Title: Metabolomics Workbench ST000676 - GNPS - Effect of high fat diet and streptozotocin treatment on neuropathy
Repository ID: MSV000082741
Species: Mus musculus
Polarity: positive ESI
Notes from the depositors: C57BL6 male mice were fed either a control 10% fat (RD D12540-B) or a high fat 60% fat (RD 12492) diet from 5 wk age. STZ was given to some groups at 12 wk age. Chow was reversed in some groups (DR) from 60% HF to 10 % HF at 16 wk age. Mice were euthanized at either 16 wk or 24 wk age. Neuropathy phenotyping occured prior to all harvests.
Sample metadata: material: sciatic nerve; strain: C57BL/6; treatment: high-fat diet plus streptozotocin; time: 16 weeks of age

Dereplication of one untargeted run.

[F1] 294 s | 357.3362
339.326=1000[C22H43O2+]  340.336=173  267.265=168  269.264=77  296.959=68  59.062=66
340.372=59  283.274=56  57.072=55  88.114=53  297.032=52  340.354=46
81.072=42  109.100=33  69.073=29  237.002=28  341.093=28  71.088=24
340.196=22  67.054=22  320.858=22  285.278=20  282.286=20
Which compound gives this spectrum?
Composition C22H45O3+; not identified further.

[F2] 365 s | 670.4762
670.473=1000[precursor]  307.225=360[C19H31O3+]  364.259=184[C18H39NO4P+]  529.457=105  653.430=67  550.496=33
266.281=30  572.453=28  652.469=27  339.284=24  430.234=22  668.334=18
233.190=16[C16H25O+]  281.210=16  572.486=14  119.088=13  524.476=11  332.201=11
121.101=10[C9H13+]  83.046=10  284.291=9  279.266=8
Best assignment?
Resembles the [M+H]+ spectrum of PE O-34:4 (m/z 698.5119); the precursor differs by -C2H4. So [M+H]+ of C37H68NO7P. Treat the relationship as a lead only.

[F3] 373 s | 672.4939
672.493=1000[precursor]  285.242=390[C17H33O3+]  388.258=253[C20H39NO4P+]  531.475=185[C35H63O3+]  309.242=90[C19H33O3+]  364.261=44
362.245=20  408.252=19[C19H39NO6P+]  311.261=14  365.200=12  654.482=12  283.231=11
303.275=11  670.360=11  290.286=10  462.291=9  390.282=9  432.245=9
211.208=8
Which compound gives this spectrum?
C37H71NO7P+; most likely C37H70NO7P as [M+H]+. No structure assigned. Likely class: Glycerophospholipids.

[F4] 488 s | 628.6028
264.270=1000  262.252=663[C18H32N+]  341.305=242  610.591=225[C42H76NO+]  342.307=186  282.273=157
610.564=134[C42H74O2+•]  252.263=120  598.610=81  598.581=65  280.262=64[C18H34NO+]  250.251=52
626.539=40  593.564=40[C42H73O+]  171.119=36  95.084=35  395.324=33
What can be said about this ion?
Cer 42:3;O2, C42H79NO3, [M+H-H2O]+; ceramide by its class-specific fragments.

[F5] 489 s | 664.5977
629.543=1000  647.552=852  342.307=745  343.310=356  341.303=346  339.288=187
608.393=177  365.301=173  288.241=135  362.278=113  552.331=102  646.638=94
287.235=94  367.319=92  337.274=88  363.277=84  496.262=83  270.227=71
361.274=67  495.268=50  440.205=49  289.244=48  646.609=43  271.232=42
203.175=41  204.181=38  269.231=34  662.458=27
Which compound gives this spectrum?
Unknown.
